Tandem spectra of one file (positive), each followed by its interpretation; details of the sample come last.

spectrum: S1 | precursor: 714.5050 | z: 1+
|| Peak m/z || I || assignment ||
|| 55.0550 || 83 || C4H7+ ||
|| 57.0706 || 99 || C4H9+ ||
|| 60.0814 || 63 || C3H10N+ ||
|| 67.0549 || 231 || C5H7+ ||
|| 69.0705 || 108 || C5H9+ ||
|| 71.0861 || 71 || C5H11+ ||
|| 79.0548 || 99 || C6H7+ ||
|| 81.0704 || 241 || C6H9+ ||
|| 83.0860 || 82 || C6H11+ ||
|| 86.0969 || 317 || C5H12N+ ||
|| 91.0546 || 63 || C7H7+ ||
|| 93.0703 || 97 || C7H9+ ||
|| 95.0859 || 185 || C7H11+ ||
|| 98.9845 || 41 || H4O4P+ ||
|| 107.0858 || 43 || C8H11+ ||
|| 109.1013 || 73 || C8H13+ ||
|| 121.1010 || 44 || C9H13+ ||
|| 124.9999 || 217 || C2H6O4P+ ||
|| 184.0733 || 999 ||  ||
|| 573.4876 || 336 || C37H65O4+ (C2H8NO4P lost) ||
|| 574.4908 || 114 ||  ||
|| 575.5023 || 237 ||  ||
-> The ion is C39H73NO8P+. Class: Glycerophospholipids. Retention 3.6 min.

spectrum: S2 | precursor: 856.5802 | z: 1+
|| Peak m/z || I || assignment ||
|| 60.0815 || 57 || C3H10N+ ||
|| 71.0735 || 35 ||  ||
|| 86.0969 || 325 || C5H12N+ ||
|| 98.9845 || 34 ||  ||
|| 104.1072 || 26 ||  ||
|| 124.9999 || 216 || C2H6O4P+ ||
|| 184.0733 || 999 ||  ||
|| 185.0768 || 59 ||  ||
-> Level 3: PC 42:9 | C50H82NO8P | [M+H]+. Sum composition; the individual chains are not resolved. Retention 3.6 min.

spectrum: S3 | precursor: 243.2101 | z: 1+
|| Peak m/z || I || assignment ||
|| 67.0550 || 198 || C5H7+ (C13H20 lost) ||
|| 69.0705 || 82 || C5H9+ (C13H18 lost) ||
|| 79.0547 || 96 || C6H7+ (C12H20 lost) ||
|| 81.0705 || 199 || C6H9+ (C12H18 lost) ||
|| 91.0547 || 133 || C7H7+ (C11H20 lost) ||
|| 93.0702 || 233 || C7H9+ (C11H18 lost) ||
|| 95.0859 || 315 || C7H11+ (C11H16 lost) ||
|| 105.0701 || 192 || C8H9+ (C10H18 lost) ||
|| 107.0862 || 189 || C8H11+ (C10H16 lost) ||
|| 109.1012 || 169 || C8H13+ (C10H14 lost) ||
|| 119.0858 || 140 || C9H11+ (C9H16 lost) ||
|| 121.1015 || 79 || C9H13+ (C9H14 lost) ||
|| 133.1013 || 208 || C10H13+ (C8H14 lost) ||
|| 135.1169 || 211 || C10H15+ (C8H12 lost) ||
|| 147.1167 || 293 || C11H15+ (C7H12 lost) ||
|| 149.1329 || 103 || C11H17+ (C7H10 lost) ||
|| 161.0826 || 152 ||  ||
|| 161.1324 || 256 || C12H17+ (C6H10 lost) ||
|| 173.1326 || 82 || C13H17+ (C5H10 lost) ||
|| 187.1482 || 91 || C14H19+ (C4H8 lost) ||
|| 202.1087 || 103 ||  ||
|| 243.2105 || 999 || precursor ||
-> The ion is C18H27+. Retention 3.7 min.

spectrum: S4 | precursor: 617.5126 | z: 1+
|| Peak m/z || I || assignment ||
|| 55.0550 || 371 || C4H7+ ||
|| 57.0707 || 140 || C4H9+ ||
|| 67.0549 || 728 || C5H7+ ||
|| 69.0705 || 407 || C5H9+ ||
|| 79.0548 || 321 || C6H7+ ||
|| 81.0704 || 938 || C6H9+ ||
|| 83.0860 || 224 || C6H11+ ||
|| 91.0546 || 190 || C7H7+ ||
|| 93.0703 || 429 || C7H9+ ||
|| 95.0859 || 661 || C7H11+ ||
|| 97.1018 || 148 || C7H13+ ||
|| 105.0702 || 211 || C8H9+ ||
|| 107.0858 || 235 || C8H11+ ||
|| 109.1014 || 300 || C8H13+ ||
|| 119.0855 || 177 || C9H11+ ||
|| 121.1014 || 251 || C9H13+ ||
|| 123.1168 || 133 || C9H15+ ||
|| 131.0858 || 117 || C10H11+ ||
|| 135.1166 || 117 || C10H15+ ||
|| 264.2681 || 249 ||  ||
|| 599.5002 || 161 ||  ||
|| 617.5135 || 999 || precursor ||
-> Best ion formula, uncertain: C39H69O5+. Retention 4.1 min.

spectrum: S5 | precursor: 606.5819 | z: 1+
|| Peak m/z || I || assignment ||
|| 55.0550 || 406 || C4H7+ ||
|| 57.0706 || 522 || C4H9+ ||
|| 67.0549 || 727 || C5H7+ ||
|| 69.0705 || 483 || C5H9+ ||
|| 71.0861 || 303 || C5H11+ ||
|| 79.0548 || 326 || C6H7+ ||
|| 81.0704 || 737 || C6H9+ ||
|| 82.0656 || 306 || C5H8N+ ||
|| 83.0860 || 340 || C6H11+ ||
|| 85.1016 || 165 || C6H13+ ||
|| 91.0546 || 217 || C7H7+ ||
|| 93.0703 || 359 || C7H9+ ||
|| 95.0859 || 697 || C7H11+ ||
|| 97.1015 || 204 || C7H13+ ||
|| 107.0858 || 177 || C8H11+ ||
|| 109.1015 || 256 || C8H13+ ||
|| 121.1013 || 186 || C9H13+ ||
|| 184.0732 || 438 ||  ||
|| 262.2525 || 999 || C18H32N+ ||
|| 263.2570 || 185 ||  ||
|| 264.2682 || 519 || C18H34N+ ||
|| 265.2728 || 193 ||  ||
-> Ion C39H76NO3+; neutral C39H75NO3, RDBE 3; structure open. Retention 4.3 min.

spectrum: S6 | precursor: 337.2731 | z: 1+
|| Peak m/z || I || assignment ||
|| 55.0550 || 399 || C4H7+ ||
|| 57.0342 || 206 || C3H5O+ ||
|| 57.0707 || 279 || C4H9+ ||
|| 67.0549 || 622 || C5H7+ ||
|| 69.0705 || 706 || C5H9+ ||
|| 71.0861 || 146 || C5H11+ ||
|| 79.0548 || 154 || C6H7+ ||
|| 81.0704 || 720 || C6H9+ ||
|| 83.0860 || 416 || C6H11+ ||
|| 85.1014 || 89 || C6H13+ ||
|| 93.0703 || 215 || C7H9+ ||
|| 95.0859 || 658 || C7H11+ ||
|| 97.1016 || 308 || C7H13+ ||
|| 107.0859 || 157 || C8H11+ ||
|| 109.1014 || 310 || C8H13+ ||
|| 111.1174 || 94 || C8H15+ ||
|| 121.1014 || 146 || C9H13+ ||
|| 123.1170 || 131 || C9H15+ ||
|| 135.1169 || 104 || C10H15+ ||
|| 303.3054 || 98 ||  ||
|| 321.3140 || 140 ||  ||
|| 337.2733 || 999 || precursor ||
-> [M+H-H2O]+ of MG 18:2, C21H38O4. Retention 4.3 min.

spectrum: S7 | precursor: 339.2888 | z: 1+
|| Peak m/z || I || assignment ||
|| 55.0550 || 483 || C4H7+ ||
|| 57.0342 || 234 || C3H5O+ ||
|| 57.0706 || 442 || C4H9+ ||
|| 67.0549 || 341 || C5H7+ ||
|| 69.0705 || 713 || C5H9+ ||
|| 71.0862 || 274 || C5H11+ ||
|| 79.0548 || 148 || C6H7+ ||
|| 81.0704 || 523 || C6H9+ ||
|| 83.0860 || 543 || C6H11+ ||
|| 85.1017 || 107 || C6H13+ ||
|| 93.0703 || 197 || C7H9+ ||
|| 95.0859 || 423 || C7H11+ ||
|| 97.0650 || 123 || C6H9O+ ||
|| 97.1015 || 342 || C7H13+ ||
|| 107.0859 || 175 || C8H11+ ||
|| 109.1014 || 197 || C8H13+ ||
|| 111.1169 || 94 || C8H15+ ||
|| 121.1014 || 189 || C9H13+ ||
|| 135.1168 || 161 || C10H15+ ||
|| 149.1326 || 97 || C11H17+ (C10H22O3 lost) ||
|| 321.3142 || 167 ||  ||
|| 339.2888 || 999 || precursor ||
-> Ion C21H39O3+, likely [M+H-H2O]+ of C21H40O4; structure open. Class: Glycerolipids. Retention 4.6 min.

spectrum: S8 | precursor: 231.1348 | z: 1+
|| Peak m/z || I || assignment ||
|| 56.0502 || 362 ||  ||
|| 67.0549 || 380 || C5H7+ (C8H13NaO2 lost) ||
|| 79.0547 || 354 || C6H7+ (C7H13NaO2 lost) ||
|| 81.0452 || 299 ||  ||
|| 81.0704 || 423 || C6H9+ (C7H11NaO2 lost) ||
|| 91.0547 || 578 || C7H7+ (C6H13NaO2 lost) ||
|| 93.0702 || 325 || C7H9+ (C6H11NaO2 lost) ||
|| 95.0859 || 385 || C7H11+ (C6H9NaO2 lost) ||
|| 105.0701 || 363 || C8H9+ (C5H11NaO2 lost) ||
|| 117.0700 || 298 || C9H9+ (C4H11NaO2 lost) ||
|| 119.0858 || 304 || C9H11+ (C4H9NaO2 lost) ||
|| 122.0714 || 401 ||  ||
|| 129.0701 || 312 || C10H9+ (C3H11NaO2 lost) ||
|| 131.0853 || 320 || C10H11+ (C3H9NaO2 lost) ||
|| 147.0665 || 290 ||  ||
|| 148.0866 || 557 ||  ||
|| 149.0821 || 403 ||  ||
|| 188.0928 || 294 ||  ||
|| 189.1129 || 355 ||  ||
|| 190.1085 || 458 ||  ||
|| 213.1635 || 352 ||  ||
|| 231.1371 || 999 || precursor ||
-> The ion is C13H20NaO2+. This ion alone may not settle the call. Retention 5.0 min.

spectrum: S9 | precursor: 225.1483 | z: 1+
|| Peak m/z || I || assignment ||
|| 55.0549 || 480 || C4H7+ (C9H14O3 lost) ||
|| 57.0705 || 373 || C4H9+ (C9H12O3 lost) ||
|| 67.0548 || 930 || C5H7+ (C8H14O3 lost) ||
|| 69.0705 || 532 || C5H9+ (C8H12O3 lost) ||
|| 71.0497 || 345 || C4H7O+ (C9H14O2 lost) ||
|| 79.0548 || 483 || C6H7+ (C7H14O3 lost) ||
|| 81.0704 || 822 || C6H9+ (C7H12O3 lost) ||
|| 83.0860 || 415 || C6H11+ (C7H10O3 lost) ||
|| 91.0547 || 460 || C7H7+ (C6H14O3 lost) ||
|| 93.0702 || 537 || C7H9+ (C6H12O3 lost) ||
|| 95.0495 || 385 || C6H7O+ (C7H14O2 lost) ||
|| 95.0859 || 999 || C7H11+ (C6H10O3 lost) ||
|| 105.0701 || 336 || C8H9+ (C5H12O3 lost) ||
|| 107.0860 || 388 || C8H11+ (C5H10O3 lost) ||
|| 109.1013 || 425 || C8H13+ (C5H8O3 lost) ||
|| 113.0824 || 467 ||  ||
|| 114.9564 || 370 ||  ||
|| 137.0822 || 553 ||  ||
|| 165.0779 || 336 ||  ||
|| 179.0926 || 390 ||  ||
|| 183.0881 || 427 ||  ||
|| 200.9719 || 341 ||  ||
-> Ion C13H21O3+, likely [M+H]+ of C13H20O3; structure open. Retention 5.3 min.
Ranked candidates for C13H20O3 [M+H]+: Methyl jasmonate, CCC=CCC1C(=O)CCC1CC(=O)OC, p=0.12; other, p=0.88

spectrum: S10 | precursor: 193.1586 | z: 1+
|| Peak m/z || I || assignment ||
|| 56.0502 || 468 ||  ||
|| 67.0548 || 728 || C5H7+ (C8H14O lost) ||
|| 79.0547 || 772 || C6H7+ (C7H14O lost) ||
|| 81.0452 || 656 ||  ||
|| 81.0703 || 999 || C6H9+ (C7H12O lost) ||
|| 91.0546 || 769 || C7H7+ (C6H14O lost) ||
|| 93.0702 || 754 || C7H9+ (C6H12O lost) ||
|| 95.0858 || 526 || C7H11+ (C6H10O lost) ||
|| 105.0702 || 581 || C8H9+ (C5H12O lost) ||
|| 107.0857 || 591 || C8H11+ (C5H10O lost) ||
|| 109.0650 || 616 || C7H9O+ (C6H12 lost) ||
|| 109.0762 || 466 ||  ||
|| 110.0715 || 929 ||  ||
|| 119.0856 || 447 || C9H11+ (C4H10O lost) ||
|| 133.1012 || 458 || C10H13+ (C3H8O lost) ||
|| 135.0441 || 599 ||  ||
|| 135.1167 || 473 || C10H15+ (C3H6O lost) ||
|| 136.0869 || 879 ||  ||
|| 149.0822 || 633 ||  ||
|| 150.1026 || 472 ||  ||
|| 151.0975 || 864 ||  ||
|| 193.1591 || 467 || precursor ||
-> The ion is C13H21O+. This ion alone may not settle the call. Retention 5.3 min.

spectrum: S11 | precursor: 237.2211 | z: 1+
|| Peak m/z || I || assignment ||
|| 51.9407 || 514 ||  ||
|| 55.0550 || 527 || C4H7+ (C12H22O lost) ||
|| 56.9655 || 400 ||  ||
|| 57.0705 || 415 || C4H9+ (C12H20O lost) ||
|| 67.0548 || 796 || C5H7+ (C11H22O lost) ||
|| 69.0705 || 719 || C5H9+ (C11H20O lost) ||
|| 72.9378 || 411 ||  ||
|| 79.0548 || 592 || C6H7+ (C10H22O lost) ||
|| 81.0703 || 999 || C6H9+ (C10H20O lost) ||
|| 83.0858 || 411 || C6H11+ (C10H18O lost) ||
|| 84.9601 || 774 ||  ||
|| 91.0546 || 418 || C7H7+ (C9H22O lost) ||
|| 93.0703 || 597 || C7H9+ (C9H20O lost) ||
|| 95.0495 || 451 || C6H7O+ (C10H22 lost) ||
|| 95.0859 || 786 || C7H11+ (C9H18O lost) ||
|| 109.1012 || 441 || C8H13+ (C8H16O lost) ||
|| 113.9639 || 679 ||  ||
|| 121.1012 || 392 || C9H13+ (C7H16O lost) ||
|| 172.9774 || 617 ||  ||
|| 177.0112 || 459 ||  ||
|| 190.9877 || 462 ||  ||
|| 213.9405 || 641 ||  ||
-> Ion C16H29O+, likely [M+H]+ of C16H28O; structure open. Retention 6.1 min.

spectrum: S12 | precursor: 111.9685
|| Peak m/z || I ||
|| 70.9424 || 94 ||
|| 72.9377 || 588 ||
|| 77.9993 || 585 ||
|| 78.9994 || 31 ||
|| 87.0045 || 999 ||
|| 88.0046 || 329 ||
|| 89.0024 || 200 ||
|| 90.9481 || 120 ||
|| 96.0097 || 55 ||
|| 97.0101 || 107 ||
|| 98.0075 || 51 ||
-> Unassigned. Retention 6.4 min.

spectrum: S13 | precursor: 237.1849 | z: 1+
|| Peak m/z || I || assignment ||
|| 55.0549 || 513 || C4H7+ (C11H18O2 lost) ||
|| 55.9352 || 468 ||  ||
|| 57.0706 || 354 || C4H9+ (C11H16O2 lost) ||
|| 67.0549 || 823 || C5H7+ (C10H18O2 lost) ||
|| 69.0705 || 553 || C5H9+ (C10H16O2 lost) ||
|| 72.9377 || 590 ||  ||
|| 79.0548 || 559 || C6H7+ (C9H18O2 lost) ||
|| 81.0704 || 999 || C6H9+ (C9H16O2 lost) ||
|| 83.0860 || 405 || C6H11+ (C9H14O2 lost) ||
|| 84.9602 || 476 ||  ||
|| 91.0546 || 416 || C7H7+ (C8H18O2 lost) ||
|| 93.0703 || 566 || C7H9+ (C8H16O2 lost) ||
|| 95.0860 || 833 || C7H11+ (C8H14O2 lost) ||
|| 107.0859 || 376 || C8H11+ (C7H14O2 lost) ||
|| 109.1013 || 390 || C8H13+ (C7H12O2 lost) ||
|| 113.9639 || 854 ||  ||
|| 155.9751 || 477 ||  ||
|| 193.9299 || 444 ||  ||
|| 194.9315 || 447 ||  ||
|| 195.9295 || 377 ||  ||
|| 213.9253 || 408 ||  ||
|| 213.9393 || 469 ||  ||
-> The ion is C15H25O2+. Retention 6.4 min.

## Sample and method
Species: Mus musculus
Acquired on: Q Exactive
Sample metadata: material: heart slices; extract: dichloromethane-methanol (3:1); method: C8 column, positive mode, Q Exactive
Data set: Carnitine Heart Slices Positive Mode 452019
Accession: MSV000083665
